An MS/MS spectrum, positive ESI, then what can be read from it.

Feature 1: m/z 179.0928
Large (30-100%) at m/z 137.0821 [C6H9N4+ (C2H2O lost)].
Medium (10-30%) at m/z 179.0928 [precursor], 139.0977, 138.1023, 136.0869 [C7H10N3+ (HNCO lost)], 122.0715 [C6H8N3+ (C2H3NO lost)], 112.0872 [C5H10N3+ (C3HNO lost)], 110.0716 [C5H8N3+ (C3H3NO lost)], 97.0765 [C5H9N2+ (C3H2N2O lost)], 95.0608 [C5H7N2+ (C3H4N2O lost)].
Small (0-10%) at m/z 162.1024, 161.0820 [C8H9N4+ (H2O lost)], 139.0614 [C5H7N4O+ (C3H4 lost)], 138.0862, 120.0559 [C6H6N3+ (C2H5NO lost)], 111.9686, 111.0919 [C6H11N2+ (C2N2O lost)], 96.0559 [C4H6N3+ (C4H5NO lost)].
Best ion formula, uncertain: C8H11N4O+. (p = 0.88). Elutes at 5.8 min.

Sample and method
Listed for the study as a whole: Homo sapiens, environmental samples
Instrument: Orbitrap (Q-Exactive)
Preparation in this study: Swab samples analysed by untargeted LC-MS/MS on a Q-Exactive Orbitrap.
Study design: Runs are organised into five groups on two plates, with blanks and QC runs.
Material: swab
Accession: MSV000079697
